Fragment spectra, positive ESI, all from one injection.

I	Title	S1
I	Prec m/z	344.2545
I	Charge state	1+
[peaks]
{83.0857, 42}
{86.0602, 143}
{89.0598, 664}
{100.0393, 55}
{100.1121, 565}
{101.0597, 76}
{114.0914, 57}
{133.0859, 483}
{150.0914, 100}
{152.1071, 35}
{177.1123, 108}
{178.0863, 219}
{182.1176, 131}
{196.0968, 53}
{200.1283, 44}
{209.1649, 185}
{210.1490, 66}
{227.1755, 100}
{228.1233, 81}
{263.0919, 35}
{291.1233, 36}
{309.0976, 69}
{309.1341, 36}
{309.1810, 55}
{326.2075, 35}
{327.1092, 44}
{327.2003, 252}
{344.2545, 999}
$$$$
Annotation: Ion C17H34N3O4+, likely [M+H]+ of C17H33N3O4; structure open. Confidence 0.88. Eluted at 3.1 min.
Peak assignments: 83.0857 = C6H11+; 86.0602 = C4H8NO+; 100.0393 = C4H6NO2+; 100.1121 = C6H14N+; 101.0597 = C5H9O2+; 114.0914 = C6H12NO+; 150.0914 = C9H12NO+ (C8H22N2O3 lost); 152.1071 = C9H14NO+ (C8H20N2O3 lost); 178.0863 = C10H12NO2+ (C7H22N2O2 lost); 182.1176 = C10H16NO2+ (C7H18N2O2 lost); 200.1283 = C10H18NO3+ (C7H16N2O lost); 209.1649 = C12H21N2O+ (C5H13NO3 lost); 210.1490 = C12H20NO2+ (C5H14N2O2 lost); 227.1755 = C12H23N2O2+ (C5H11NO2 lost); 228.1233 = C11H18NO4+ (C6H16N2 lost); 344.2545 = C17H34N3O4+ precursor

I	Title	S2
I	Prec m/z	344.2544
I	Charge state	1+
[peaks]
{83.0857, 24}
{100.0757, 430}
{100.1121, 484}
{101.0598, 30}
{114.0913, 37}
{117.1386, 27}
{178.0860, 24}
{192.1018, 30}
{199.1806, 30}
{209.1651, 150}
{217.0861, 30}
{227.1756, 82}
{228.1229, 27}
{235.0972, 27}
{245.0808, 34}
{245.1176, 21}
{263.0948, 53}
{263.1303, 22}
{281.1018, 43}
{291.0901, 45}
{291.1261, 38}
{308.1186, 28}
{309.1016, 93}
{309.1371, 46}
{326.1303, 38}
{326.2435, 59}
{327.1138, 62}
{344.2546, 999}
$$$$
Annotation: Ion C17H34N3O4+, likely [M+H]+ of C17H33N3O4; structure open. Confidence 0.98. Eluted at 2.8 min.
Peak assignments: 83.0857 = C6H11+; 100.0757 = C5H10NO+; 100.1121 = C6H14N+; 101.0598 = C5H9O2+; 114.0913 = C6H12NO+; 117.1386 = C6H17N2+; 178.0860 = C10H12NO2+ (C7H22N2O2 lost); 199.1806 = C11H23N2O+ (C6H11NO3 lost); 209.1651 = C12H21N2O+ (C5H13NO3 lost); 227.1756 = C12H23N2O2+ (C5H11NO2 lost); 228.1229 = C11H18NO4+ (C6H16N2 lost); 326.2435 = C17H32N3O3+ (H2O lost); 344.2546 = C17H34N3O4+ precursor

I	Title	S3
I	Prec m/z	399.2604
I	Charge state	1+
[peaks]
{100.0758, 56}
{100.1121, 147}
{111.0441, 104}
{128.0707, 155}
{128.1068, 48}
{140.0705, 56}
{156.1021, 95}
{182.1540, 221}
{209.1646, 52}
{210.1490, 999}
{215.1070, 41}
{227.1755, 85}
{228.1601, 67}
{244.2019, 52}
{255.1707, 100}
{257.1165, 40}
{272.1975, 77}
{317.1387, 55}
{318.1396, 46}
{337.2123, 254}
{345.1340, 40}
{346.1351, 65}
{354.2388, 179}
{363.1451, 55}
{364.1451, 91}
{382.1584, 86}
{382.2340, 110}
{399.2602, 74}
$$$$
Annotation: Ion C19H35N4O5+, likely [M+H]+ of C19H34N4O5; structure open. Class: Carboxylic acids and derivatives. Confidence 0.85. Eluted at 4.1 min.
Peak assignments: 100.0758 = C5H10NO+; 100.1121 = C6H14N+; 111.0441 = C6H7O2+; 128.0707 = C6H10NO2+; 128.1068 = C7H14NO+; 140.0705 = C7H10NO2+; 156.1021 = C8H14NO2+; 182.1540 = C11H20NO+; 209.1646 = C12H21N2O+ (C7H14N2O4 lost); 210.1490 = C12H20NO2+ (C7H15N3O3 lost); 215.1070 = C14H15O2+ (C5H20N4O3 lost); 227.1755 = C12H23N2O2+ (C7H12N2O3 lost); 228.1601 = C12H22NO3+ (C7H13N3O2 lost); 244.2019 = C12H26N3O2+ (C7H9NO3 lost); 255.1707 = C13H23N2O3+ (C6H12N2O2 lost); 272.1975 = C13H26N3O3+ (C6H9NO2 lost); 337.2123 = C18H29N2O4+ (CH6N2O lost); 354.2388 = C18H32N3O4+ (CH3NO lost); 382.2340 = C19H32N3O5+ (NH3 lost); 399.2602 = C19H35N4O5+ precursor

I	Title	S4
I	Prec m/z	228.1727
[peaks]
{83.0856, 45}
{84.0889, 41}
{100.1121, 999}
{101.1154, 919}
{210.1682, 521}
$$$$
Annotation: No confident match or formula. Eluted at 2.9 min.

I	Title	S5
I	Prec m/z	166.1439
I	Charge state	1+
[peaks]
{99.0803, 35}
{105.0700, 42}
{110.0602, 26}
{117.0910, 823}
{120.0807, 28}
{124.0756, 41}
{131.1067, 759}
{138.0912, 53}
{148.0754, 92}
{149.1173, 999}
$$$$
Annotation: Ion C7H20NO3+, likely [M+NH4]+ of C7H16O3; structure open. Confidence 0.95. Eluted at 3.2 min.
Peak assignments: 117.0910 = C6H13O2+ (CH7NO lost); 131.1067 = C7H15O2+ (H2O + NH3 lost); 149.1173 = C7H17O3+ (NH3 lost)

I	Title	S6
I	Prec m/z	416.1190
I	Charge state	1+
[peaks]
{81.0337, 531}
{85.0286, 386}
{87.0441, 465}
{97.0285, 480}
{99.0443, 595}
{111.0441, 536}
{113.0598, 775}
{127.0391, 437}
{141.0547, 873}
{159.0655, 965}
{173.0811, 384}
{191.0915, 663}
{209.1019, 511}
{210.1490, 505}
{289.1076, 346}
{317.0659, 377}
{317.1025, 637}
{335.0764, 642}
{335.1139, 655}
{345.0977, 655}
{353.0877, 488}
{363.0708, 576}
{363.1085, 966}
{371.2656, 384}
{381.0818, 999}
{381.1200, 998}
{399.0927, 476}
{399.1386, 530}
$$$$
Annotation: Composition C17H22NO11+; not identified further. Confidence 0.91. Eluted at 1.4 min.
Peak assignments: 81.0337 = C5H5O+; 85.0286 = C4H5O2+; 87.0441 = C4H7O2+; 97.0285 = C5H5O2+; 99.0443 = C5H7O2+; 111.0441 = C6H7O2+; 113.0598 = C6H9O2+; 127.0391 = C6H7O3+; 141.0547 = C7H9O3+; 159.0655 = C7H11O4+; 173.0811 = C8H13O4+; 191.0915 = C8H15O5+; 209.1019 = C8H17O6+; 289.1076 = C16H17O5+ (CH5NO6 lost); 317.0659 = C16H13O7+ (CH9NO4 lost); 335.0764 = C16H15O8+ (CH7NO3 lost); 353.0877 = C16H17O9+ (CH5NO2 lost); 363.0708 = C17H15O9+ (2 H2O + NH3 lost); 381.0818 = C17H17O10+ (H2O + NH3 lost); 399.0927 = C17H19O11+ (NH3 lost)

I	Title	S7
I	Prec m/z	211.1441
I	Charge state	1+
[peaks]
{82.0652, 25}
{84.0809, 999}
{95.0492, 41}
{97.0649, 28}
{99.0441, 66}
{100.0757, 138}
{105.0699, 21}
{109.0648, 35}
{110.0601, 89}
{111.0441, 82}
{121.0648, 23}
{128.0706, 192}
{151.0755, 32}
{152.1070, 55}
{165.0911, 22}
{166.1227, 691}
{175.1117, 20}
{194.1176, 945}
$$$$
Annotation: Composition C11H19N2O2+; not identified further. Confidence 1.00. Eluted at 3.6 min.
Peak assignments: 84.0809 = C5H10N+ (C6H9NO2 lost); 95.0492 = C6H7O+ (C5H12N2O lost); 99.0441 = C5H7O2+ (C6H12N2 lost); 100.0757 = C5H10NO+ (C6H9NO lost); 110.0601 = C6H8NO+ (C5H11NO lost); 111.0441 = C6H7O2+ (C5H12N2 lost); 128.0706 = C6H10NO2+ (C5H9N lost); 152.1070 = C9H14NO+ (C2H5NO lost); 166.1227 = C10H16NO+ (CH3NO lost); 194.1176 = C11H16NO2+ (NH3 lost)

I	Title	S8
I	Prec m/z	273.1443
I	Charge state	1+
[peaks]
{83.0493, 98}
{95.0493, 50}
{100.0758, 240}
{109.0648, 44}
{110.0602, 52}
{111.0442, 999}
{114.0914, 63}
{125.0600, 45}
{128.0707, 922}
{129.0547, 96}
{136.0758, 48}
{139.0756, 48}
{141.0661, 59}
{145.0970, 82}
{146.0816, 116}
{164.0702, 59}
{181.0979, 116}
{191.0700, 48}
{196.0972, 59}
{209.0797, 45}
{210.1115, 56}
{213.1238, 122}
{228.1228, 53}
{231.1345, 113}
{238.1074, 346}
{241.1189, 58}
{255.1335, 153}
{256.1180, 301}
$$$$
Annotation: Ion C12H21N2O5+, likely [M+H]+ of C12H20N2O5; structure open. Confidence 0.89. Eluted at 1.9 min.
Peak assignments: 83.0493 = C5H7O+ (C7H14N2O4 lost); 95.0493 = C6H7O+ (C6H14N2O4 lost); 100.0758 = C5H10NO+ (C7H11NO4 lost); 109.0648 = C7H9O+ (C5H12N2O4 lost); 110.0602 = C6H8NO+ (C6H13NO4 lost); 111.0442 = C6H7O2+ (C6H14N2O3 lost); 114.0914 = C6H12NO+ (C6H9NO4 lost); 125.0600 = C7H9O2+ (C5H12N2O3 lost); 128.0707 = C6H10NO2+ (C6H11NO3 lost); 129.0547 = C6H9O3+ (C6H12N2O2 lost); 136.0758 = C8H10NO+ (C4H11NO4 lost); 139.0756 = C8H11O2+ (C4H10N2O3 lost); 141.0661 = C6H9N2O2+ (C6H12O3 lost); 145.0970 = C6H13N2O2+ (C6H8O3 lost); 146.0816 = C6H12NO3+ (C6H9NO2 lost); 164.0702 = C9H10NO2+ (C3H11NO3 lost); 181.0979 = C9H13N2O2+ (C3H8O3 lost); 191.0700 = C11H11O3+ (CH10N2O2 lost); 196.0972 = C10H14NO3+ (C2H7NO2 lost); 213.1238 = C10H17N2O3+ (C2H4O2 lost); 228.1228 = C11H18NO4+ (CH3NO lost); 231.1345 = C10H19N2O4+ (C2H2O lost); 238.1074 = C12H16NO4+ (H2O + NH3 lost); 241.1189 = C11H17N2O4+ (CH4O lost); 255.1335 = C12H19N2O4+ (H2O lost); 256.1180 = C12H18NO5+ (NH3 lost)

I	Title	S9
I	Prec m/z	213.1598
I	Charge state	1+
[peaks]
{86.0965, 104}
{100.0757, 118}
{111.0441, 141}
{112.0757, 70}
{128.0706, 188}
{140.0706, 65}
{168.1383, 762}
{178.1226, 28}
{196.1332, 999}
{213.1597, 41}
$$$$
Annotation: Composition C11H21N2O2+; not identified further. Confidence 1.00. Eluted at 4.1 min.
Peak assignments: 86.0965 = C5H12N+ (C6H9NO2 lost); 100.0757 = C5H10NO+ (C6H11NO lost); 111.0441 = C6H7O2+ (C5H14N2 lost); 112.0757 = C6H10NO+ (C5H11NO lost); 128.0706 = C6H10NO2+ (C5H11N lost); 140.0706 = C7H10NO2+ (C4H11N lost); 168.1383 = C10H18NO+ (CH3NO lost); 196.1332 = C11H18NO2+ (NH3 lost); 213.1597 = C11H21N2O2+ precursor

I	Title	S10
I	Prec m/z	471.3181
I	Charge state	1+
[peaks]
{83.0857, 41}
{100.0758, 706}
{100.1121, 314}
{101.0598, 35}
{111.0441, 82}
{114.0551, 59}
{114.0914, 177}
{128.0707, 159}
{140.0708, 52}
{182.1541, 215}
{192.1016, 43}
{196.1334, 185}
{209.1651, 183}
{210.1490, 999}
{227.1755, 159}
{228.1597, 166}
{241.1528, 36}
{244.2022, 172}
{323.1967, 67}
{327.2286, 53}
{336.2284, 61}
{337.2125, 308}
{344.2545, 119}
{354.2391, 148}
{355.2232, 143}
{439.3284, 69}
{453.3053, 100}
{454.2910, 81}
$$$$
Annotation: Ion C23H43N4O6+, likely [M+H]+ of C23H42N4O6; structure open. Confidence 0.87. Eluted at 4.2 min.
Peak assignments: 83.0857 = C6H11+; 100.0758 = C5H10NO+; 100.1121 = C6H14N+; 111.0441 = C6H7O2+; 114.0551 = C5H8NO2+; 114.0914 = C6H12NO+; 128.0707 = C6H10NO2+; 140.0708 = C7H10NO2+; 182.1541 = C11H20NO+; 192.1016 = C11H14NO2+; 196.1334 = C11H18NO2+; 209.1651 = C12H21N2O+; 210.1490 = C12H20NO2+; 227.1755 = C12H23N2O2+; 228.1597 = C12H22NO3+; 244.2022 = C12H26N3O2+; 323.1967 = C17H27N2O4+ (C6H16N2O2 lost); 327.2286 = C17H31N2O4+ (C6H12N2O2 lost); 336.2284 = C18H30N3O3+ (C5H13NO3 lost); 337.2125 = C18H29N2O4+ (C5H14N2O2 lost); 344.2545 = C17H34N3O4+ (C6H9NO2 lost); 354.2391 = C18H32N3O4+ (C5H11NO2 lost); 355.2232 = C18H31N2O5+ (C5H12N2O lost); 454.2910 = C23H40N3O6+ (NH3 lost)

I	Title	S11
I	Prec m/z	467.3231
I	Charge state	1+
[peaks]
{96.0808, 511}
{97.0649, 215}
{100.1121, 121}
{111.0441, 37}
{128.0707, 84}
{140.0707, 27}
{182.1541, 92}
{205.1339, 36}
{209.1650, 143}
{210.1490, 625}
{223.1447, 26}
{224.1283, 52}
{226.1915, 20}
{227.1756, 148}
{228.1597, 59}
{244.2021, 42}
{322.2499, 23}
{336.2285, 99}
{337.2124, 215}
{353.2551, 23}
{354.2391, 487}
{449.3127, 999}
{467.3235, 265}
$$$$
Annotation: Composition C24H43N4O5+; not identified further. Class: Lactams. Confidence 0.99. Eluted at 4.0 min.
Peak assignments: 96.0808 = C6H10N+; 97.0649 = C6H9O+; 100.1121 = C6H14N+; 128.0707 = C6H10NO2+; 182.1541 = C11H20NO+; 209.1650 = C12H21N2O+; 210.1490 = C12H20NO2+; 224.1283 = C12H18NO3+; 227.1756 = C12H23N2O2+; 228.1597 = C12H22NO3+; 244.2021 = C12H26N3O2+; 336.2285 = C18H30N3O3+ (C6H13NO2 lost); 337.2124 = C18H29N2O4+ (C6H14N2O lost); 354.2391 = C18H32N3O4+ (C6H11NO lost); 449.3127 = C24H41N4O4+ (H2O lost); 467.3235 = C24H43N4O5+ precursor

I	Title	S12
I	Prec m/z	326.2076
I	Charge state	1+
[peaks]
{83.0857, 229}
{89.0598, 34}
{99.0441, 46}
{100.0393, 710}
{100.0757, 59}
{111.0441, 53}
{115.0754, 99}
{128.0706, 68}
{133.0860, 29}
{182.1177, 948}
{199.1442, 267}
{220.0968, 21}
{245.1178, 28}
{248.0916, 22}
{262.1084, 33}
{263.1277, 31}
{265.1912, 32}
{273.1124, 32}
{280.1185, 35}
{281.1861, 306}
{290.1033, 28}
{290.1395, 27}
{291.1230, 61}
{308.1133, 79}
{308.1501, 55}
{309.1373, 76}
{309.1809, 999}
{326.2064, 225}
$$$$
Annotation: Composition C16H28N3O4+; not identified further. Class: Carboxylic acids and derivatives. Confidence 0.98. Eluted at 4.1 min.
Peak assignments: 83.0857 = C6H11+; 99.0441 = C5H7O2+; 100.0393 = C4H6NO2+; 100.0757 = C5H10NO+; 111.0441 = C6H7O2+; 115.0754 = C6H11O2+; 128.0706 = C6H10NO2+ (C10H18N2O2 lost); 182.1177 = C10H16NO2+ (C6H12N2O2 lost); 199.1442 = C10H19N2O2+ (C6H9NO2 lost); 281.1861 = C15H25N2O3+ (CH3NO lost); 309.1809 = C16H25N2O4+ (NH3 lost); 326.2064 = C16H28N3O4+ precursor

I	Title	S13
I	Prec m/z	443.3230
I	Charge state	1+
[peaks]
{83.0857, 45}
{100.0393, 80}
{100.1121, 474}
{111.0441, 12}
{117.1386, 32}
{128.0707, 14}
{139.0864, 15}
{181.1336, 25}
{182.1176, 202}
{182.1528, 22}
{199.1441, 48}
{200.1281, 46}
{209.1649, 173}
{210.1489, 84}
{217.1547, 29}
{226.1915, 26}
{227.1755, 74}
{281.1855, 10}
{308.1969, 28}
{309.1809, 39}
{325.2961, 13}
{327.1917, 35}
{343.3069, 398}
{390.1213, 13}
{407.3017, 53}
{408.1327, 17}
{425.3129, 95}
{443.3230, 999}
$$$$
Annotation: Ion C22H43N4O5+, likely [M+H]+ of C22H42N4O5; structure open. Class: Fatty Acyls. Confidence 0.97. Eluted at 3.5 min.
Ranked candidates for C22H42N4O5 [M+H]+: NCCCCCCNC(=O)CCCCC(=O)NCCCCCCNC(=O)CCC(=O)O (in silico) 0.15; not listed 0.85
Peak assignments: 83.0857 = C6H11+; 100.0393 = C4H6NO2+; 100.1121 = C6H14N+; 117.1386 = C6H17N2+; 181.1336 = C10H17N2O+; 182.1176 = C10H16NO2+; 199.1441 = C10H19N2O2+; 200.1281 = C10H18NO3+; 209.1649 = C12H21N2O+; 210.1489 = C12H20NO2+; 217.1547 = C10H21N2O3+; 226.1915 = C12H24N3O+; 227.1755 = C12H23N2O2+; 327.1917 = C16H27N2O5+ (C6H16N2 lost); 343.3069 = C18H39N4O2+ (C4H4O3 lost); 407.3017 = C22H39N4O3+ (2 H2O lost); 425.3129 = C22H41N4O4+ (H2O lost); 443.3230 = C22H43N4O5+ precursor

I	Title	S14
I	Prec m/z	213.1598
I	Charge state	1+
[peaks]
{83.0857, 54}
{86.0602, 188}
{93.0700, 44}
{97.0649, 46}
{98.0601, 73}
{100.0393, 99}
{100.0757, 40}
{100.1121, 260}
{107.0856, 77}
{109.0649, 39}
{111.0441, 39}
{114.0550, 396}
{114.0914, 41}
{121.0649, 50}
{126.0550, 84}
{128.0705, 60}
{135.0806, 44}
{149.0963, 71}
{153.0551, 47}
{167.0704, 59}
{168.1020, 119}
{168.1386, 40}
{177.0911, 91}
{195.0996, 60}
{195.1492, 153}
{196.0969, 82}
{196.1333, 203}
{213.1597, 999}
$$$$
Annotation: Composition C11H21N2O2+; not identified further. Confidence 1.00. Eluted at 2.7 min.
Peak assignments: 83.0857 = C6H11+ (C5H10N2O2 lost); 86.0602 = C4H8NO+ (C7H13NO lost); 93.0700 = C7H9+ (C4H12N2O2 lost); 97.0649 = C6H9O+ (C5H12N2O lost); 98.0601 = C5H8NO+ (C6H13NO lost); 100.0393 = C4H6NO2+ (C7H15N lost); 100.0757 = C5H10NO+ (C6H11NO lost); 100.1121 = C6H14N+ (C5H7NO2 lost); 107.0856 = C8H11+ (C3H10N2O2 lost); 109.0649 = C7H9O+ (C4H12N2O lost); 111.0441 = C6H7O2+ (C5H14N2 lost); 114.0550 = C5H8NO2+ (C6H13N lost); 114.0914 = C6H12NO+ (C5H9NO lost); 121.0649 = C8H9O+ (C3H12N2O lost); 126.0550 = C6H8NO2+ (C5H13N lost); 128.0705 = C6H10NO2+ (C5H11N lost); 135.0806 = C9H11O+ (C2H10N2O lost); 149.0963 = C10H13O+ (CH8N2O lost); 168.1020 = C9H14NO2+ (C2H7N lost); 168.1386 = C10H18NO+ (CH3NO lost); 195.1492 = C11H19N2O+ (H2O lost); 196.1333 = C11H18NO2+ (NH3 lost); 213.1597 = C11H21N2O2+ precursor

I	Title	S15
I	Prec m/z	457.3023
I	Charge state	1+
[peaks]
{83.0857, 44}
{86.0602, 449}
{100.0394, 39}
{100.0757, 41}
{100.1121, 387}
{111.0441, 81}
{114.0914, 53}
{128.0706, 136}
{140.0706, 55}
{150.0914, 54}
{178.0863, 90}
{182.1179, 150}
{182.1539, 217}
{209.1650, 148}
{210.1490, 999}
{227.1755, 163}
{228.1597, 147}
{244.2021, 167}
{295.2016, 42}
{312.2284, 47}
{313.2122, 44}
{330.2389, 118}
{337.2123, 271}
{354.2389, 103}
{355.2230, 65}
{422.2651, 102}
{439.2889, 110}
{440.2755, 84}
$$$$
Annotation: Ion C22H41N4O6+, likely [M+H]+ of C22H40N4O6; structure open. Class: Carboxylic acids and derivatives. Confidence 0.98. Eluted at 3.9 min.
Ranked candidates for C22H40N4O6 [M+H]+: NC(=O)CCCCC(=O)NCCCCCCNC(=O)CCCCC(=O)NCCCC(=O)O (in silico) 0.16; not listed 0.84
Peak assignments: 83.0857 = C6H11+; 86.0602 = C4H8NO+; 100.0757 = C5H10NO+; 100.1121 = C6H14N+; 111.0441 = C6H7O2+; 114.0914 = C6H12NO+; 128.0706 = C6H10NO2+; 140.0706 = C7H10NO2+; 150.0914 = C9H12NO+; 178.0863 = C10H12NO2+; 182.1179 = C10H16NO2+; 182.1539 = C11H20NO+; 209.1650 = C12H21N2O+; 210.1490 = C12H20NO2+; 227.1755 = C12H23N2O2+; 228.1597 = C12H22NO3+; 244.2021 = C12H26N3O2+; 295.2016 = C16H27N2O3+ (C6H14N2O3 lost); 312.2284 = C16H30N3O3+ (C6H11NO3 lost); 313.2122 = C16H29N2O4+ (C6H12N2O2 lost); 330.2389 = C16H32N3O4+ (C6H9NO2 lost); 337.2123 = C18H29N2O4+ (C4H12N2O2 lost); 354.2389 = C18H32N3O4+ (C4H9NO2 lost); 355.2230 = C18H31N2O5+ (C4H10N2O lost); 422.2651 = C22H36N3O5+ (H2O + NH3 lost); 440.2755 = C22H38N3O6+ (NH3 lost)

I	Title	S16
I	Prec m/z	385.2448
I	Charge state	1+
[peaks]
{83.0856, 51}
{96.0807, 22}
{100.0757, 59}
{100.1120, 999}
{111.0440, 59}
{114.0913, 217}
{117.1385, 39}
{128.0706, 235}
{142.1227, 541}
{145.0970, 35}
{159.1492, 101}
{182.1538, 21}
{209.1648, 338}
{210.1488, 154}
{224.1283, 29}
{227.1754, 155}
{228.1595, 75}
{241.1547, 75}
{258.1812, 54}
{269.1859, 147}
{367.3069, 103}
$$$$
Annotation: Ion C18H33N4O5+, likely [M+H]+ of C18H32N4O5; structure open. Confidence 0.75. Eluted at 3.4 min.
Peak assignments: 83.0856 = C6H11+; 100.0757 = C5H10NO+; 100.1120 = C6H14N+; 111.0440 = C6H7O2+; 114.0913 = C6H12NO+; 128.0706 = C6H10NO2+; 142.1227 = C8H16NO+; 159.1492 = C8H19N2O+; 209.1648 = C12H21N2O+ (C6H12N2O4 lost); 210.1488 = C12H20NO2+ (C6H13N3O3 lost); 227.1754 = C12H23N2O2+ (C6H10N2O3 lost); 228.1595 = C12H22NO3+ (C6H11N3O2 lost); 241.1547 = C12H21N2O3+ (C6H12N2O2 lost); 258.1812 = C12H24N3O3+ (C6H9NO2 lost); 269.1859 = C14H25N2O3+ (C4H8N2O2 lost)

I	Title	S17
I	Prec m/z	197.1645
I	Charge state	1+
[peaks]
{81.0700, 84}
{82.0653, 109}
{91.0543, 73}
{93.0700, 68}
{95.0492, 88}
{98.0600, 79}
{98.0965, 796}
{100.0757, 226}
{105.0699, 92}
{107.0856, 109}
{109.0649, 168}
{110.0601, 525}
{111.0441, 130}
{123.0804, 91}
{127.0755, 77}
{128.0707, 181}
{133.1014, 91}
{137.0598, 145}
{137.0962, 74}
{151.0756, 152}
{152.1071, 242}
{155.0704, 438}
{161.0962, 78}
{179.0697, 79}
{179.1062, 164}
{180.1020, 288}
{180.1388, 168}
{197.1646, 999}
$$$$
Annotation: Composition C11H21N2O+; not identified further. Confidence 0.99. Eluted at 3.0 min.
Peak assignments: 81.0700 = C6H9+ (C5H12N2O lost); 82.0653 = C5H8N+ (C6H13NO lost); 91.0543 = C7H7+ (C4H14N2O lost); 93.0700 = C7H9+ (C4H12N2O lost); 95.0492 = C6H7O+ (C5H14N2 lost); 98.0600 = C5H8NO+ (C6H13N lost); 98.0965 = C6H12N+ (C5H9NO lost); 100.0757 = C5H10NO+ (C6H11N lost); 105.0699 = C8H9+ (C3H12N2O lost); 107.0856 = C8H11+ (C3H10N2O lost); 109.0649 = C7H9O+ (C4H12N2 lost); 110.0601 = C6H8NO+ (C5H13N lost); 123.0804 = C8H11O+ (C3H10N2 lost); 133.1014 = C10H13+ (CH8N2O lost); 137.0962 = C9H13O+ (C2H8N2 lost); 152.1071 = C9H14NO+ (C2H7N lost); 180.1388 = C11H18NO+ (NH3 lost); 197.1646 = C11H21N2O+ precursor

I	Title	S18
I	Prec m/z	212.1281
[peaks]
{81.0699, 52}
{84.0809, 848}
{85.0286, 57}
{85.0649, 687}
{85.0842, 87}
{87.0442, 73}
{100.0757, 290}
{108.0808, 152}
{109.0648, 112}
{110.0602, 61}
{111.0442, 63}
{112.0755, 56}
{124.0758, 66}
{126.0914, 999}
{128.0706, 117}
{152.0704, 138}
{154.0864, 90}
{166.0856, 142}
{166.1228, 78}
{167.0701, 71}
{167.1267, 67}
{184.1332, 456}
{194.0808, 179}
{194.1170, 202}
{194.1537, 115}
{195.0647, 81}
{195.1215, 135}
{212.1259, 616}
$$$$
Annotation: Not annotated. Eluted at 2.2 min.

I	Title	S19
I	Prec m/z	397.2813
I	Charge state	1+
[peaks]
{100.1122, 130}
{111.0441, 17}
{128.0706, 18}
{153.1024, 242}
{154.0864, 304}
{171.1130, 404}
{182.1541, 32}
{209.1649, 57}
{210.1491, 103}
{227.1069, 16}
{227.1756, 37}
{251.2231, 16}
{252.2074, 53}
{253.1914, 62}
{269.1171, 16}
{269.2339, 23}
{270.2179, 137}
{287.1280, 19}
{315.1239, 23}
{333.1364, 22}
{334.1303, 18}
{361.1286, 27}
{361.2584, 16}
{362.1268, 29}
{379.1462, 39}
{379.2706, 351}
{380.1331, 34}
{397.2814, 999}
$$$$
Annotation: Ion C20H37N4O4+, likely [M+H]+ of C20H36N4O4; structure open. Confidence 0.70. Eluted at 3.7 min.
Peak assignments: 100.1122 = C6H14N+; 111.0441 = C6H7O2+; 128.0706 = C6H10NO2+; 153.1024 = C8H13N2O+; 154.0864 = C8H12NO2+; 171.1130 = C8H15N2O2+; 182.1541 = C11H20NO+; 209.1649 = C12H21N2O+ (C8H16N2O3 lost); 210.1491 = C12H20NO2+ (C8H17N3O2 lost); 227.1756 = C12H23N2O2+ (C8H14N2O2 lost); 251.2231 = C14H27N4+ (C6H10O4 lost); 252.2074 = C14H26N3O+ (C6H11NO3 lost); 253.1914 = C14H25N2O2+ (C6H12N2O2 lost); 269.2339 = C14H29N4O+ (C6H8O3 lost); 270.2179 = C14H28N3O2+ (C6H9NO2 lost); 379.2706 = C20H35N4O3+ (H2O lost); 397.2814 = C20H37N4O4+ precursor

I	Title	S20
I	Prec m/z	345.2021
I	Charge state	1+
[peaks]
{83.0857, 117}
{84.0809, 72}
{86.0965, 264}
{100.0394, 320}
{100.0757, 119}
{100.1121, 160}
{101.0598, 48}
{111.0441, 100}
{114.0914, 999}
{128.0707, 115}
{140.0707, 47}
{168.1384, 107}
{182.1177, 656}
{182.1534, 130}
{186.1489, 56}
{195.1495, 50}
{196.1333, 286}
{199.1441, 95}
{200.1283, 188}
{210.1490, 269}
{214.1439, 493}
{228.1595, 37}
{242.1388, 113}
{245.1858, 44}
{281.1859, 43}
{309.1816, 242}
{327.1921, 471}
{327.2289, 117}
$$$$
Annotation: Ion C16H29N2O6+, likely [M+H]+ of C16H28N2O6; structure open. Confidence 0.99. Eluted at 4.0 min.
Peak assignments: 83.0857 = C6H11+; 84.0809 = C5H10N+; 86.0965 = C5H12N+; 100.0394 = C4H6NO2+; 100.0757 = C5H10NO+; 100.1121 = C6H14N+; 101.0598 = C5H9O2+; 111.0441 = C6H7O2+; 114.0914 = C6H12NO+; 128.0707 = C6H10NO2+; 140.0707 = C7H10NO2+; 168.1384 = C10H18NO+ (C6H11NO5 lost); 182.1177 = C10H16NO2+ (C6H13NO4 lost); 182.1534 = C11H20NO+ (C5H9NO5 lost); 186.1489 = C10H20NO2+ (C6H9NO4 lost); 195.1495 = C11H19N2O+ (C5H10O5 lost); 196.1333 = C11H18NO2+ (C5H11NO4 lost); 199.1441 = C10H19N2O2+ (C6H10O4 lost); 200.1283 = C10H18NO3+ (C6H11NO3 lost); 210.1490 = C12H20NO2+ (C4H9NO4 lost); 214.1439 = C11H20NO3+ (C5H9NO3 lost); 242.1388 = C12H20NO4+ (C4H9NO2 lost); 245.1858 = C12H25N2O3+ (C4H4O3 lost); 281.1859 = C15H25N2O3+ (CH2O2 + H2O lost); 309.1816 = C16H25N2O4+ (2 H2O lost); 327.1921 = C16H27N2O5+ (H2O lost)

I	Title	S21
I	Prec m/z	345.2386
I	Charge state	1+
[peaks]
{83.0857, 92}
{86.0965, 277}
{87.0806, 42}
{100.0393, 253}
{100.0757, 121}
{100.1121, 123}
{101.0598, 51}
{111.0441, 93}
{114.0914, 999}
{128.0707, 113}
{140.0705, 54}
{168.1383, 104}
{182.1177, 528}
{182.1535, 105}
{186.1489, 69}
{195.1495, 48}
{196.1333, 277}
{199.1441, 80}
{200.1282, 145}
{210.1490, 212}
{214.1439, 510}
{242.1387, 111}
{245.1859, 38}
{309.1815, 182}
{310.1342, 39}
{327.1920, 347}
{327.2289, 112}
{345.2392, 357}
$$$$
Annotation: Ion C17H33N2O5+, likely [M+H]+ of C17H32N2O5; structure open. Confidence 0.84. Eluted at 4.0 min.
Peak assignments: 83.0857 = C6H11+; 86.0965 = C5H12N+; 87.0806 = C5H11O+; 100.0393 = C4H6NO2+; 100.0757 = C5H10NO+; 100.1121 = C6H14N+; 101.0598 = C5H9O2+; 111.0441 = C6H7O2+; 114.0914 = C6H12NO+; 128.0707 = C6H10NO2+; 140.0705 = C7H10NO2+; 168.1383 = C10H18NO+ (C7H15NO4 lost); 182.1177 = C10H16NO2+ (C7H17NO3 lost); 182.1535 = C11H20NO+ (C6H13NO4 lost); 186.1489 = C10H20NO2+ (C7H13NO3 lost); 195.1495 = C11H19N2O+ (C6H14O4 lost); 196.1333 = C11H18NO2+ (C6H15NO3 lost); 199.1441 = C10H19N2O2+ (C7H14O3 lost); 200.1282 = C10H18NO3+ (C7H15NO2 lost); 210.1490 = C12H20NO2+ (C5H13NO3 lost); 214.1439 = C11H20NO3+ (C6H13NO2 lost); 242.1387 = C12H20NO4+ (C5H13NO lost); 327.2289 = C17H31N2O4+ (H2O lost); 345.2392 = C17H33N2O5+ precursor

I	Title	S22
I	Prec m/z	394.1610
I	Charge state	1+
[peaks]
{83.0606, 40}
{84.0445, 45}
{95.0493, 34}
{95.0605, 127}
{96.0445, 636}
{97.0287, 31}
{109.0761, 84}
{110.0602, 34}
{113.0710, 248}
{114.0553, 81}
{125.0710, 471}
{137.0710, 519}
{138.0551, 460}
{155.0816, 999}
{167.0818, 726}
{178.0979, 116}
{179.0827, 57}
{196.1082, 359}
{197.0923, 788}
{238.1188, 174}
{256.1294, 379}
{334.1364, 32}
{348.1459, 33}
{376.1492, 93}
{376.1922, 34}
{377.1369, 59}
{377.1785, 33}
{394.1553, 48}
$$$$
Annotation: Best ion formula, uncertain: C18H24N3O7+. Confidence 0.60. Eluted at 3.3 min.
Peak assignments: 84.0445 = C4H6NO+; 95.0605 = C5H7N2+; 96.0445 = C5H6NO+; 109.0761 = C6H9N2+; 113.0710 = C5H9N2O+; 114.0553 = C5H8NO2+; 125.0710 = C6H9N2O+; 137.0710 = C7H9N2O+; 138.0551 = C7H8NO2+; 155.0816 = C7H11N2O2+; 167.0818 = C8H11N2O2+; 178.0979 = C9H12N3O+; 196.1082 = C9H14N3O2+ (C9H10O5 lost); 197.0923 = C9H13N2O3+ (C9H11NO4 lost); 238.1188 = C11H16N3O3+ (C7H8O4 lost); 256.1294 = C11H18N3O4+ (C7H6O3 lost)

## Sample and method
Source given for the study: environmental samples
Mass spectrometer: Q Exactive
Study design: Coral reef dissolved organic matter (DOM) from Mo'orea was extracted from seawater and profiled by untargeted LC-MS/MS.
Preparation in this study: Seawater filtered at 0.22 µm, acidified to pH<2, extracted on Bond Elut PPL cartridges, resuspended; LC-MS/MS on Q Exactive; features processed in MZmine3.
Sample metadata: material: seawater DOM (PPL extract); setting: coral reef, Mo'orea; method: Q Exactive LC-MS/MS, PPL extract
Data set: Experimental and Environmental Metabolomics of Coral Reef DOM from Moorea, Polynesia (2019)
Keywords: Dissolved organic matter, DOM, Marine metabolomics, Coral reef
